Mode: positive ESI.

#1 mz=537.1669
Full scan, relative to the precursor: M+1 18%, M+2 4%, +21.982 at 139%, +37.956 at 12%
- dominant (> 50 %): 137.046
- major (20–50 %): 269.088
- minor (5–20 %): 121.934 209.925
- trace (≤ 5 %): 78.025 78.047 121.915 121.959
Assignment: Composition C20H25N8O10+; not identified further. It comes off at 7.6 min.
Ranked candidates for C10H12N4O5 [2M+H]+: Inosine, O=c1nc[nH]c2c1ncn2C1OC(CO)C(O)C1O 30%; 2-(hydroxymethyl)-5-(7H-purin-6-yloxy)oxolane-3,4-diol, OCC1OC(Oc2ncnc3nc[nH]c23)C(O)C1O 4%; not listed 66%

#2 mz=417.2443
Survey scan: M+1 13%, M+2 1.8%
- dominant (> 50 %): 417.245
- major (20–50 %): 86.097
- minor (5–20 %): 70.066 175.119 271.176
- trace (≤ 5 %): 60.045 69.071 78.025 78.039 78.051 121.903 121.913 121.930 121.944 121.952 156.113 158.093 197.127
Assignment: Fragment formulas: 175.119 C6H15N4O2+, 86.097 C5H12N+, 70.066 C4H8N+. Likely formula C17H32N6O6 ([M+H]+, ion C17H33N6O6+). Class: Polypeptides. It comes off at 7.9 min.

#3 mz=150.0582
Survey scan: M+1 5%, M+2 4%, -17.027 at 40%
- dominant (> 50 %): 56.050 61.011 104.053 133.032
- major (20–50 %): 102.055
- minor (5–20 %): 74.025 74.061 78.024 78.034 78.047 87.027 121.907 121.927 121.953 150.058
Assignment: Methionine, C5H11NO2S, [M+H]+, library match (level 2). SMILES CSCCC(N)C(=O)O. Belongs to Organic acids and derivatives / Carboxylic acids and derivatives. It comes off at 8.1 min.

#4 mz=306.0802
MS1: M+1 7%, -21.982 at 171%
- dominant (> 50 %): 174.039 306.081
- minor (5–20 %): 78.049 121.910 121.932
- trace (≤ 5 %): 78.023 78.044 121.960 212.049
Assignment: Likely formula C10H13N5O5 ([M+Na]+, ion C10H13N5NaO5+). Class: Purine nucleosides. This ion alone may not settle the call. It comes off at 9.0 min.

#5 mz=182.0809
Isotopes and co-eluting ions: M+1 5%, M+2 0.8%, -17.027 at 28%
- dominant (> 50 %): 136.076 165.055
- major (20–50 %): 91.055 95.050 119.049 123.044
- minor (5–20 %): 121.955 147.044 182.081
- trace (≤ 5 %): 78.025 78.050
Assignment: [M+H]+, C9H11NO3, NC(Cc1ccc(O)cc1)C(=O)O, Tyrosine [level 2]. (Organic acids and derivatives / Carboxylic acids and derivatives). It comes off at 9.4 min.

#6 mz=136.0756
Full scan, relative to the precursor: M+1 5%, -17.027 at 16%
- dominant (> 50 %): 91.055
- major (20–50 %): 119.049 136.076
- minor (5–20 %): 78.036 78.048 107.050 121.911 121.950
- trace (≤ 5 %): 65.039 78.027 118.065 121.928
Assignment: Composition C8H10NO+; not identified further. Possibly formed in the source. It comes off at 9.5 min.

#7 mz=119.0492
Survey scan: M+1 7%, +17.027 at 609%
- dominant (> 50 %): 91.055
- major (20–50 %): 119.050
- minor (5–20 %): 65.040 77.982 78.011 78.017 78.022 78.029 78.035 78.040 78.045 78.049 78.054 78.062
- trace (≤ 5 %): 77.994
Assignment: Composition C8H7O+; not identified further. This ion alone may not settle the call. It comes off at 9.6 min.

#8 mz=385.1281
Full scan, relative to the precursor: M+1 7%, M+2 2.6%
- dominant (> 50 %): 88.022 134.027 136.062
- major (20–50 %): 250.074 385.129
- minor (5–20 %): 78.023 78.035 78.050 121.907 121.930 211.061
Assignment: Fragment formulas: 134.027 C4H8NO2S+, 88.022 C3H6NS+. [M+H]+ of S-adenosylhomocysteine (C14H20N6O5S); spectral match. OC1C(CSCCC(N)C(=O)O)OC(n2cnc3c(N)ncnc32)C1O. Belongs to Nucleosides, nucleotides, and analogues / 5-deoxyribonucleosides. It comes off at 9.9 min.

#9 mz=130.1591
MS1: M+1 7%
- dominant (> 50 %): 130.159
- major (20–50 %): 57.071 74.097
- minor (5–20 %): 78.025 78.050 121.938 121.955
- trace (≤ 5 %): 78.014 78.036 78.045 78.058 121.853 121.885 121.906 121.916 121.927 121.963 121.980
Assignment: Composition C8H20N+; not identified further. Class: Organonitrogen compounds. It comes off at 10.2 min.

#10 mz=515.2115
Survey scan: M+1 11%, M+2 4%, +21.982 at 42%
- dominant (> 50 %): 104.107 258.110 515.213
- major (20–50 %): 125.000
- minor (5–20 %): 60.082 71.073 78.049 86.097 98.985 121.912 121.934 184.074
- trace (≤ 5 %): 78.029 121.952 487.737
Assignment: Composition C16H41N2O12P2+; not identified further. Class: Glycerophospholipids. It comes off at 11.0 min.

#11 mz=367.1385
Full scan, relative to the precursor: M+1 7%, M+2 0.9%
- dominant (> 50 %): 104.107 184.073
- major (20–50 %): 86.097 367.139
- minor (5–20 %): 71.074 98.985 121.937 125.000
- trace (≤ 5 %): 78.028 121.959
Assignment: Composition C10H29N2O8P2+; not identified further. This ion alone may not settle the call. It comes off at 12.0 min.

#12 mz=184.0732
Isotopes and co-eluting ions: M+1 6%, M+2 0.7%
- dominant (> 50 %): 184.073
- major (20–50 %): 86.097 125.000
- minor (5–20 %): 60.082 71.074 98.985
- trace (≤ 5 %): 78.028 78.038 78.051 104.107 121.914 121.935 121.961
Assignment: Composition C5H15NO4P+; not identified further. It comes off at 12.0 min.

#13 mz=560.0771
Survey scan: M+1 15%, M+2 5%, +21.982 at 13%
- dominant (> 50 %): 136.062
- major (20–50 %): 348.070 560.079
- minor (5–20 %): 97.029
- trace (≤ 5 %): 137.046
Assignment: [M+H]+ of C15H23N5O14P2: Adenosine 5'-diphosphoribose, Nc1ncnc2c1ncn2C1OC(COP(=O)(O)OP(=O)(O)OCC(O)C(O)C(O)C=O)C(O)C1O, or an isomer much like it. Class: Purine nucleotides. It comes off at 12.2 min.
Ranked candidates for C15H23N5O14P2 [M+H]+: Adenosine 5'-diphosphoribose, Nc1ncnc2c1ncn2C1OC(COP(=O)(O)OP(=O)(O)OCC2OC(O)C(O)C2O)C(O)C1O 13%; not listed 87%

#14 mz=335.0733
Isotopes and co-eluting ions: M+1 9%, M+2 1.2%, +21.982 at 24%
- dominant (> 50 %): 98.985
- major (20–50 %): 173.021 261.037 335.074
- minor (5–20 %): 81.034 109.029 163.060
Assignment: Fragments: 173.021 C3H10O6P+, 98.985 H4O4P+. Likely formula C9H19O11P ([M+H]+, ion C9H20O11P+). Class: Glycerophospholipids. It comes off at 13.2 min.
Ranked candidates for C9H19O11P [M+H]+: Glycerylphosphoinositol, O=P(O)(OCC(O)CO)OC1C(O)C(O)C(O)C(O)C1O 39%; O=P(O)(OCC(O)CO)OC1OC(CO)C(O)C(O)C1O 4%; O=P(O)(OC(CO)CO)OC1C(O)C(O)C(O)C(O)C1O (in silico) 3%; not listed 54%

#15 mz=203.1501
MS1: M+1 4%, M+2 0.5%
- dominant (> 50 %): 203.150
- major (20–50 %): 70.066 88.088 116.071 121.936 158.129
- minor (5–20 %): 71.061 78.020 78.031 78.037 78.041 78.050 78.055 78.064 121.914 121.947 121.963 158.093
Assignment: Fragments: 158.129 C7H16N3O+, 116.071 C5H10NO2+, 88.088 C3H10N3+, 70.066 C4H8N+. Composition C8H19N4O2+; not identified further. Class: Carboxylic acids and derivatives. It comes off at 16.1 min.
Ranked candidates for C8H18N4O2 [M+H]+: N,N-dimethylarginine, [H]N=C(NCCCC(N)C(=O)O)N(C)C 38%; Symmetric dimethylarginine, CN=C(NC)NCCCC(N)C(=O)O 19%; CCNC(N)=NCCCC(N)C(=O)O 5%; not listed 38%

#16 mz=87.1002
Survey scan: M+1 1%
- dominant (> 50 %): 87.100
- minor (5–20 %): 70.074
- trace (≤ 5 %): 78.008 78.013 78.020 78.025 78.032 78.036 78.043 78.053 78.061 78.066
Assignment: Not annotated. It comes off at 17.4 min.

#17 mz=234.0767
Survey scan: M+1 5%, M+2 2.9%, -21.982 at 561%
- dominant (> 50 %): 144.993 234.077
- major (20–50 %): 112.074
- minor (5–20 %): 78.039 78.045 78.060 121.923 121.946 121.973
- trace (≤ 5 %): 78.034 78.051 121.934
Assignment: Composition C7H17NNaO4S+; not identified further. Class: Organic sulfonic acids and derivatives. This ion alone may not settle the call. It comes off at 23.5 min.

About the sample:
Source: Mus musculus
MS platform: Thermo Q Exactive HF hybrid Orbitrap
Preparation in this study: Cell pellets extracted with 80% methanol plus amino acid standards, bead homogenized, dried, reconstituted in water; ZIC-pHILIC column, Q Exactive HF, polarity switching data-dependent acquisition.
This injection: material: cultured cells; treatment: vehicle (control); vehicle: Vehicle; chromatography: HILIC; SeQuant ZIC- pHILIC (150 x 2.1mm, 5um)
Dataset: Targeting Pancreatic Cancer Metabolic Dependencies through Glutamine Antagonism.
